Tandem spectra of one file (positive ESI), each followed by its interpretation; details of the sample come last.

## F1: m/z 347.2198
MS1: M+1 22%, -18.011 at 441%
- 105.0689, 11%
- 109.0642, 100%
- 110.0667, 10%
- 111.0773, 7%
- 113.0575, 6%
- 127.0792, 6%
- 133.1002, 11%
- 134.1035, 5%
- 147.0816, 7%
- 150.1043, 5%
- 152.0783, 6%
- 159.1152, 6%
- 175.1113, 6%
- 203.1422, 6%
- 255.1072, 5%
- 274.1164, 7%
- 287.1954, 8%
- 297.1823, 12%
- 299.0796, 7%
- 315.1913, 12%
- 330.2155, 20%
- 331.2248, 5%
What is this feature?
The ion is C21H31O4+. Likely class: Steroids and steroid derivatives. RT 6.3 min. Collision energy 25.
Candidates for C21H30O4 [M+H]+, with the chance of each: COC(=O)C1(O)CCC2C3CCC4=CC(=O)CCC4(C)C3CCC21C 7%; COC(=O)OC1CCC2C3CCC4=CC(=O)CCC4(C)C3CCC12C 7%; Algestone, CC(=O)C1(O)C(O)CC2C3CCC4=CC(=O)CCC4(C)C3CCC21C 7%; other 79%
Assigned peaks: 297.1823: C20H25O2+ loss of CH6O2; 203.1422: C14H19O+; 175.1113: C12H15O+; 159.1152: C12H15+; 133.1002: C10H13+; 109.0642: C7H9O+; 105.0689: C8H9+

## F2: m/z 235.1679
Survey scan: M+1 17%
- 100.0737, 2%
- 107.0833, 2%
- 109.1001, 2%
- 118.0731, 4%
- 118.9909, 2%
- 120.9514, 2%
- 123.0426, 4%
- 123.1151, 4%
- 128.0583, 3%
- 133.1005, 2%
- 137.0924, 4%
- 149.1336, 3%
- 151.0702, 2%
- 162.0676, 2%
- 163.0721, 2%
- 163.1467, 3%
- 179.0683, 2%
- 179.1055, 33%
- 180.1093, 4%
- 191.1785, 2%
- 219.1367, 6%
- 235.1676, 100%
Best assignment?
The ion is C15H23O2+. RT 6.4 min. Collision energy 16.
Assigned peaks: 235.1676: C15H23O2+ (precursor); 219.1367: C14H19O2+ loss of CH4; 191.1785: C14H23+ loss of CO2; 179.1055: C11H15O2+ loss of C4H8; 163.1467: C12H19+ loss of C3H4O2; 133.1005: C10H13+; 123.0426: C7H7O2+; 109.1001: C8H13+

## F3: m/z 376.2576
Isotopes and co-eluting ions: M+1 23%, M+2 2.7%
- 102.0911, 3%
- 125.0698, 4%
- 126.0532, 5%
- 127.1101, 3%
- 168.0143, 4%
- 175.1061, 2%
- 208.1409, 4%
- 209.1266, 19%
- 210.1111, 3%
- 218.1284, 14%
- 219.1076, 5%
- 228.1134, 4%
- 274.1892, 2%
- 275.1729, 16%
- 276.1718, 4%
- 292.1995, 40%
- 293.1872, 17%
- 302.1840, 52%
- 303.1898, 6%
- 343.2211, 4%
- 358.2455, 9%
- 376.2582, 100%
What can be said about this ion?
The ion is C21H34N3O3+. Likely class: Benzene and substituted derivatives. RT 6.4 min. Collision energy 28.
Assigned peaks: 376.2582: C21H34N3O3+ (precursor); 358.2455: C21H32N3O2+ loss of H2O; 302.1840: C17H24N3O2+ loss of C4H10O; 292.1995: C16H26N3O2+ loss of C5H8O; 276.1718: C20H22N+; 275.1729: C16H23N2O2+; 274.1892: C16H24N3O+; 218.1284: C12H16N3O+; 210.1111: C11H16NO3+; 209.1266: C11H17N2O2+; 175.1061: C7H15N2O3+; 125.0698: C6H9N2O+; 102.0911: C5H12NO+

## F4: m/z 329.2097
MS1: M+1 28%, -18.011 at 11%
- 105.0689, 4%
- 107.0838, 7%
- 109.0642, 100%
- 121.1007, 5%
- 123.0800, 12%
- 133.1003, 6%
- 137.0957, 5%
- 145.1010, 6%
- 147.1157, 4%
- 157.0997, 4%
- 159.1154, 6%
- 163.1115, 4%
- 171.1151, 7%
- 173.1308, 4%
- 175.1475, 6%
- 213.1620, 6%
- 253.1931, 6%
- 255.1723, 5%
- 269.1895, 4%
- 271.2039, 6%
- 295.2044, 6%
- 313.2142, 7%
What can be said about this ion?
The ion is C21H29O3+. Likely class: Steroids and steroid derivatives. RT 6.4 min. Collision energy 24.
Assigned peaks: 271.2039: C19H27O+ loss of C2H2O2; 269.1895: C19H25O+ loss of C2H4O2; 255.1723: C18H23O+ loss of C3H6O2; 253.1931: C19H25+ loss of C2H4O3; 213.1620: C16H21+; 175.1475: C13H19+; 173.1308: C13H17+; 171.1151: C13H15+; 163.1115: C11H15O+; 159.1154: C12H15+; 157.0997: C12H13+; 147.1157: C11H15+; 145.1010: C11H13+; 137.0957: C9H13O+; 133.1003: C10H13+; 123.0800: C8H11O+; 121.1007: C9H13+; 109.0642: C7H9O+; 105.0689: C8H9+

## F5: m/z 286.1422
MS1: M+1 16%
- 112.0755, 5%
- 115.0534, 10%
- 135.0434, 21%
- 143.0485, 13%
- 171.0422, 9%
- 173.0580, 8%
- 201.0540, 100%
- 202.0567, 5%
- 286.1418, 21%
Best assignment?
C17H19NO3, seen as [M+H]+. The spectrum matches Piperine, O=C(C=CC=Cc1ccc2c(c1)OCO2)N1CCCCC1 (MSI level 2). Compound class: Alkaloids and derivatives. RT 6.5 min. Collision energy 20.
Assigned peaks: 286.1418: C17H20NO3+ (precursor); 201.0540: C12H9O3+ from *C(=O)C=CC=Cc1ccc2c(c1)OCO2; 173.0580: C11H9O2+ from *C=CC=Cc1ccc2c(c1)OCO2; 171.0422: C11H7O2+; 143.0485: C10H7O+; 135.0434: C8H7O2+; 115.0534: C9H7+; 112.0755: C6H10NO+ from *C(=O)N1CCCCC1

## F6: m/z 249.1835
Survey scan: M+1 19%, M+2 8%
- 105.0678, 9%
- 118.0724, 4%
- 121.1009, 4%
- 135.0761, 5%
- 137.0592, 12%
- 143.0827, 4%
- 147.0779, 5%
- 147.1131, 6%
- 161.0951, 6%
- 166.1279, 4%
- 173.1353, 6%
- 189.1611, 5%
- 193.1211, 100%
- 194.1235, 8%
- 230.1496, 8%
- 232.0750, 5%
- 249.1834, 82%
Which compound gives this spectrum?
The ion is C16H25O2+. RT 6.6 min. Collision energy 17.
Assigned peaks: 249.1834: C16H25O2+ (precursor); 193.1211: C12H17O2+ loss of C4H8; 161.0951: C11H13O+ loss of C5H12O; 137.0592: C8H9O2+; 121.1009: C9H13+

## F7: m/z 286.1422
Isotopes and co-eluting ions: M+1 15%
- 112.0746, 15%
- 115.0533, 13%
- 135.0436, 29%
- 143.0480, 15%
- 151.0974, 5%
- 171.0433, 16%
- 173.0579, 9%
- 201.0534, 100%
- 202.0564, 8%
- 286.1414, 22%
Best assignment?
Neutral formula C17H19NO3 ([M+H]+); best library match Piperine, SMILES C1CCCN(C(=O)C=CC=Cc2ccc3c(c2)OCO3)C1. (Alkaloids and derivatives). RT 6.6 min. Collision energy 20.
Assigned peaks: 286.1414: C17H20NO3+ (precursor); 201.0534: C12H9O3+ from *C(=O)C=CC=Cc1ccc2c(c1)OCO2; 173.0579: C11H9O2+ from *C=CC=Cc1ccc2c(c1)OCO2; 171.0433: C11H7O2+; 143.0480: C10H7O+; 135.0436: C8H7O2+; 115.0533: C9H7+; 112.0746: C6H10NO+ from *C(=O)N1CCCCC1

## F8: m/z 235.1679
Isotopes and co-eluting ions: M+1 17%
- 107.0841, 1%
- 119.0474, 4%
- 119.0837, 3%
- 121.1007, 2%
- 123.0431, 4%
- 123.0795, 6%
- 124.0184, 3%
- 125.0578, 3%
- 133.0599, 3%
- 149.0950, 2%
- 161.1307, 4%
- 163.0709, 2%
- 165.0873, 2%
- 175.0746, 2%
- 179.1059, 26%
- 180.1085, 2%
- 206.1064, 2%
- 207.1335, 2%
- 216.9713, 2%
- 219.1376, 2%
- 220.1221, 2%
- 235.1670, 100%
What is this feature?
The ion is C15H23O2+. RT 6.7 min. Collision energy 16.
Assigned peaks: 235.1670: C15H23O2+ (precursor); 219.1376: C14H19O2+ loss of CH4; 179.1059: C11H15O2+ loss of C4H8; 161.1307: C12H17+ loss of C3H6O2; 149.0950: C10H13O+ loss of C5H10O; 123.0795: C8H11O+; 123.0431: C7H7O2+; 121.1007: C9H13+; 107.0841: C8H11+

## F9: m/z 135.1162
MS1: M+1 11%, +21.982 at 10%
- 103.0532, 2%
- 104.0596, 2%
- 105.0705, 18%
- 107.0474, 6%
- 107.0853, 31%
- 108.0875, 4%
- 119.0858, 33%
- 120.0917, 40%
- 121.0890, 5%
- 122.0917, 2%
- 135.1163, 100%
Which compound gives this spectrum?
The ion is C10H15+. Possibly formed in the source. RT 6.7 min. Collision energy 8.
Assigned peaks: 135.1163: C10H15+ (precursor); 120.0917: C9H12+•; 107.0853: C8H11+ loss of C2H4

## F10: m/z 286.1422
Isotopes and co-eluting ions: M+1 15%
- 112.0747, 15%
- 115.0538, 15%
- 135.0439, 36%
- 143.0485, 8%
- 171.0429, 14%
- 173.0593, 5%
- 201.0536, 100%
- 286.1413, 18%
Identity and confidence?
[M+H]+ of Piperine (C17H19NO3); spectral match. O=C(C=CC=Cc1ccc2c(c1)OCO2)N1CCCCC1. (Alkaloids and derivatives). RT 6.8 min. Collision energy 20.
Assigned peaks: 286.1413: C17H20NO3+ (precursor); 201.0536: C12H9O3+ from *C(=O)C=CC=Cc1ccc2c(c1)OCO2; 173.0593: C11H9O2+ from *C=CC=Cc1ccc2c(c1)OCO2; 171.0429: C11H7O2+; 143.0485: C10H7O+; 135.0439: C8H7O2+; 115.0538: C9H7+; 112.0747: C6H10NO+ from *C(=O)N1CCCCC1

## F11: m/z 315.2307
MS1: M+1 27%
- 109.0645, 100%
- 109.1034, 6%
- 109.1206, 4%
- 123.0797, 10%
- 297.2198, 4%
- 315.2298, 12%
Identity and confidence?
The ion is C21H31O2+. Likely class: Steroids and steroid derivatives. Possibly formed in the source. RT 6.9 min. Collision energy 23.
Assigned peaks: 315.2298: C21H31O2+ (precursor); 297.2198: C21H29O+ loss of H2O; 123.0797: C8H11O+; 109.0645: C7H9O+

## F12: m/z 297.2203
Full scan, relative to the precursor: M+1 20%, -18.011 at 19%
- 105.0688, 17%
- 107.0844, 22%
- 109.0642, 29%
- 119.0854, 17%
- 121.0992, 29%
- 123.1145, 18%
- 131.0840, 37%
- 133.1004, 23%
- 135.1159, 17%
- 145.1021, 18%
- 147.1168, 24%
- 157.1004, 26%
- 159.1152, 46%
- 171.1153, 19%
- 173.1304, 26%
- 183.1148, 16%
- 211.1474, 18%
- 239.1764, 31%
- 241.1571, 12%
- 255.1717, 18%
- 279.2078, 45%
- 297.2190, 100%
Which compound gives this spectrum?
The ion is C21H29O+. RT 6.9 min. Collision energy 21.
Assigned peaks: 297.2190: C21H29O+ (precursor); 255.1717: C18H23O+ loss of C3H6; 241.1571: C17H21O+ loss of C4H8; 211.1474: C16H19+ loss of C5H10O; 171.1153: C13H15+; 159.1152: C12H15+; 157.1004: C12H13+; 147.1168: C11H15+; 135.1159: C10H15+; 133.1004: C10H13+; 131.0840: C10H11+; 119.0854: C9H11+; 109.0642: C7H9O+; 107.0844: C8H11+; 105.0688: C8H9+

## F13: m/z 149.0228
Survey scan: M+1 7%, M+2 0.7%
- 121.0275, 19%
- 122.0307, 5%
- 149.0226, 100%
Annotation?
The ion is C8H5O3+. Possibly formed in the source. RT 6.9 min. Collision energy 9.
Assigned peaks: 149.0226: C8H5O3+ (precursor); 121.0275: C7H5O2+ loss of CO

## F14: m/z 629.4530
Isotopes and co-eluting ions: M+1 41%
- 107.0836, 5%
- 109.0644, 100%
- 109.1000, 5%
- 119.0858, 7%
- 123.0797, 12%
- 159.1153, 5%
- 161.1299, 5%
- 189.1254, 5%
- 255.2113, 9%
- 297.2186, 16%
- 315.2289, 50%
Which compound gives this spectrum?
The ion is C42H61O4+. Likely class: Steroids and steroid derivatives. RT 7.0 min. Collision energy 48.
Assigned peaks: 315.2289: C21H31O2+; 297.2186: C21H29O+; 189.1254: C13H17O+; 159.1153: C12H15+; 123.0797: C8H11O+; 119.0858: C9H11+; 109.1000: C8H13+; 109.0644: C7H9O+

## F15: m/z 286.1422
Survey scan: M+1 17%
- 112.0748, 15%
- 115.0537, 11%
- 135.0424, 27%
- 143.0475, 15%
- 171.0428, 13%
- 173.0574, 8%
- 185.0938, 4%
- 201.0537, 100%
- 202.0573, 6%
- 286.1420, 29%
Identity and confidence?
Neutral formula C17H19NO3 ([M+H]+); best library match Piperine, SMILES O=C(C=CC=Cc1ccc2c(c1)OCO2)N1CCCCC1. Class: Alkaloids and derivatives. RT 7.0 min. Collision energy 20.
Assigned peaks: 286.1420: C17H20NO3+ (precursor); 201.0537: C12H9O3+ from *C(=O)C=CC=Cc1ccc2c(c1)OCO2; 171.0428: C11H7O2+; 143.0475: C10H7O+; 135.0424: C8H7O2+; 115.0537: C9H7+; 112.0748: C6H10NO+ from *C(=O)N1CCCCC1

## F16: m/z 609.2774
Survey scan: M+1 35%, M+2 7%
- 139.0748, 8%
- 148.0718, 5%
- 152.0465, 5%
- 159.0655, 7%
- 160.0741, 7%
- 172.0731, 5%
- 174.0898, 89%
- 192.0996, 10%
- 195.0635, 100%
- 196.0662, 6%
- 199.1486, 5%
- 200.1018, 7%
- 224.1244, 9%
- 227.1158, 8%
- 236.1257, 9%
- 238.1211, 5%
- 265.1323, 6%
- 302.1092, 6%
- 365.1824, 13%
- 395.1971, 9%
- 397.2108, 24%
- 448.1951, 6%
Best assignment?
Formula C33H40N2O9, ion [M+H]+. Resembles Reserpine (COC(=O)C1C2CC3c4[nH]c5cc(OC)ccc5c4CCN3CC2CC(OC(=O)c2cc(OC)c(OC)c(OC)c2)C1OC) but not peak for peak; possibly an isomer. Class: Alkaloids and derivatives > Yohimbine alkaloids. RT 7.0 min. Collision energy 46.
Assigned peaks: 397.2108: C23H29N2O4+; 365.1824: C22H25N2O3+; 265.1323: C17H17N2O+; 238.1211: C16H16NO+; 236.1257: C13H18NO3+; 227.1158: C14H15N2O+; 195.0635: C10H11O4+; 174.0898: C11H12NO+; 160.0741: C10H10NO+; 139.0748: C8H11O2+

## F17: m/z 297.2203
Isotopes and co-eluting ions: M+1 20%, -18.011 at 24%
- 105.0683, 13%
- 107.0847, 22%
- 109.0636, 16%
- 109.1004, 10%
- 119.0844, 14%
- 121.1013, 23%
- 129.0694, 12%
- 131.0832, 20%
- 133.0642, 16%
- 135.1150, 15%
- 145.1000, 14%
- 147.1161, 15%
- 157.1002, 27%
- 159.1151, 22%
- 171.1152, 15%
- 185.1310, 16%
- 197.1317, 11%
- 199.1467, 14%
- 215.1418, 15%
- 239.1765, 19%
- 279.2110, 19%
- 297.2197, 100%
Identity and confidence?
The ion is C21H29O+. RT 7.0 min. Collision energy 21.
Candidates, with the chance of each: 16-Dehydropregnenolone, CC(=O)C1=CCC2C3CC=C4CC(O)CCC4(C)C3CCC12C as [M+H-H2O]+ 26%; C#CC1CCC2(C)C(=CCC3C4CCC(=O)C4(C)CCC32)C1 as [M+H]+ 4%; CC=C1CCC2C3CC=C4C=CCCC4(C)C3C(=O)CC12C as [M+H]+ 3%; other 67%
Assigned peaks: 297.2197: C21H29O+ (precursor); 215.1418: C15H19O+ loss of C6H10; 199.1467: C15H19+ loss of C6H10O; 197.1317: C15H17+; 185.1310: C14H17+; 171.1152: C13H15+; 159.1151: C12H15+; 157.1002: C12H13+; 147.1161: C11H15+; 145.1000: C11H13+; 133.0642: C9H9O+; 129.0694: C10H9+; 121.1013: C9H13+; 119.0844: C9H11+; 109.1004: C8H13+; 109.0636: C7H9O+; 107.0847: C8H11+

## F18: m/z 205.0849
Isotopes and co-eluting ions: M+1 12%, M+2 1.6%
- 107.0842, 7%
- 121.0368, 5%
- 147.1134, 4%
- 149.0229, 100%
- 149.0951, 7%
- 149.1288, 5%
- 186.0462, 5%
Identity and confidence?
The ion is C12H13O3+. RT 7.0 min. Collision energy 14.
Candidates for C12H14O4 [M+H-H2O]+, with the chance of each: Diethyl phthalate, CCOC(=O)c1ccccc1C(=O)OCC 11%; other 89%
Assigned peaks: 149.0951: C10H13O+ loss of C2O2; 149.0229: C8H5O3+ loss of C4H8; 107.0842: C8H11+ loss of C4H2O3

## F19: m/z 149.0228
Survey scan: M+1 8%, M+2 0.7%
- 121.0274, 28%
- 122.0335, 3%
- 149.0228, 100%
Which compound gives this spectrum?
The ion is C8H5O3+. Possibly formed in the source. RT 7.1 min. Collision energy 9.
Assigned peaks: 149.0228: C8H5O3+ (precursor); 121.0274: C7H5O2+ loss of CO

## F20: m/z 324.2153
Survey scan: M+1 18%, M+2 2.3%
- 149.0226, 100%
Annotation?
The ion is C18H30NO4+. RT 7.1 min. Collision energy 23.
Assigned peaks: 149.0226: C8H5O3+

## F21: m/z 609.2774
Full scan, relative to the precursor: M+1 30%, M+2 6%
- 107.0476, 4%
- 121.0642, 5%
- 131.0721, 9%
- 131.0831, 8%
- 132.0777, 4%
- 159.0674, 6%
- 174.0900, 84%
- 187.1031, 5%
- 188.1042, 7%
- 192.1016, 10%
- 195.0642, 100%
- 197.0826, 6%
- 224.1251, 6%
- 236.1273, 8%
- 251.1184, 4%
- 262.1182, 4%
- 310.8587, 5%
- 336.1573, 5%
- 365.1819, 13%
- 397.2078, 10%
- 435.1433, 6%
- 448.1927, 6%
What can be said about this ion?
Formula C33H40N2O9, ion [M+H]+. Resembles Reserpine (COC(=O)C1C2CC3c4[nH]c5cc(OC)ccc5c4CCN3CC2CC(OC(=O)c2cc(OC)c(OC)c(OC)c2)C1OC) but not peak for peak; possibly an isomer. Class: Yohimbine alkaloids. RT 7.1 min. Collision energy 46.
Assigned peaks: 448.1927: C23H30NO8+; 365.1819: C19H27NO6+•; 336.1573: C21H22NO3+; 236.1273: C13H18NO3+; 195.0642: C10H11O4+; 192.1016: C11H14NO2+; 174.0900: C11H12NO+

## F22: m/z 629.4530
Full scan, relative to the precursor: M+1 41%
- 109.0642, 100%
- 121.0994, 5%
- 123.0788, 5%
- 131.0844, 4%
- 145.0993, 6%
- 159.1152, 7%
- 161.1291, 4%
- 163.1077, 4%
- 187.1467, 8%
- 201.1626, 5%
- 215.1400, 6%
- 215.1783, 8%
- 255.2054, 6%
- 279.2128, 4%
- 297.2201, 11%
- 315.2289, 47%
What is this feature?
The ion is C42H61O4+. Likely class: Steroids and steroid derivatives. RT 7.1 min. Collision energy 48.
Candidates for C21H30O2 [2M+H]+, with the chance of each: progesterone, CC(=O)C1CCC2C3CCC4=CC(=O)CCC4(C)C3CCC12C 30%; CC(=O)C1CCC2C1CCC1(C)C2CCC2=CC(=O)CCC21C 10%; CC1OC12CCC1C3CCC4=CC(=O)CCC4(C)C3CCC12C 6%; C=C1CCC(O)CC1=CC=C1CCCC2(C)C(C(C)=O)CCC12 6%; CC(=O)C1CCC2C3CCC4=CCC(=O)CC4(C)C3CCC12C 4%; other 44%
Assigned peaks: 315.2289: C21H31O2+; 297.2201: C21H29O+; 215.1783: C16H23+; 201.1626: C15H21+; 187.1467: C14H19+; 159.1152: C12H15+; 131.0844: C10H11+; 123.0788: C8H11O+; 109.0642: C7H9O+

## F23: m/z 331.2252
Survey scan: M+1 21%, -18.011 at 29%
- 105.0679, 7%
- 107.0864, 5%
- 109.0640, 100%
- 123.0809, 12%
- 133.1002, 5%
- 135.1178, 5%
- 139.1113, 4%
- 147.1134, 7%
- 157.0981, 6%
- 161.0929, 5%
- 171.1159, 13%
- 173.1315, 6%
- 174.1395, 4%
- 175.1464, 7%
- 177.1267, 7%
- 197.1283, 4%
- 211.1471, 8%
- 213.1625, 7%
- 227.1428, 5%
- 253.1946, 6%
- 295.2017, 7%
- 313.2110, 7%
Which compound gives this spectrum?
The ion is C21H31O3+. Likely class: Steroids and steroid derivatives. RT 7.1 min. Collision energy 24.
Assigned peaks: 253.1946: C19H25+ loss of C2H6O3; 227.1428: C16H19O+; 213.1625: C16H21+; 211.1471: C16H19+; 177.1267: C12H17O+; 175.1464: C13H19+; 173.1315: C13H17+; 171.1159: C13H15+; 139.1113: C9H15O+; 133.1002: C10H13+; 109.0640: C7H9O+

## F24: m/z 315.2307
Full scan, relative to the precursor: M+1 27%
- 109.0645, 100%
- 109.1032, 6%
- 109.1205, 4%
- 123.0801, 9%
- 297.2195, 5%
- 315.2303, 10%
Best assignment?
The ion is C21H31O2+. Likely class: Steroids and steroid derivatives. Possibly formed in the source. RT 7.2 min. Collision energy 23.
Assigned peaks: 315.2303: C21H31O2+ (precursor); 297.2195: C21H29O+ loss of H2O; 123.0801: C8H11O+; 109.0645: C7H9O+

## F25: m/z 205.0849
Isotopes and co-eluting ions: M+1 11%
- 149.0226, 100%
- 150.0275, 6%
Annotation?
The ion is C12H13O3+. RT 7.2 min. Collision energy 14.
Candidates for C12H14O4 [M+H-H2O]+, with the chance of each: Monobutyl phthalate, CCCCOC(=O)c1ccccc1C(=O)O 41%; other 59%
Assigned peaks: 149.0226: C8H5O3+ loss of C4H8

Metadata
Species: Homo sapiens
Mass spectrometer: Agilent 6550 QTOF
This injection: clinical group: unexplained infertility; material: follicular fluid; method: RPLC positive mode; fertility status: UI; sample source: Follicular fluid
Project: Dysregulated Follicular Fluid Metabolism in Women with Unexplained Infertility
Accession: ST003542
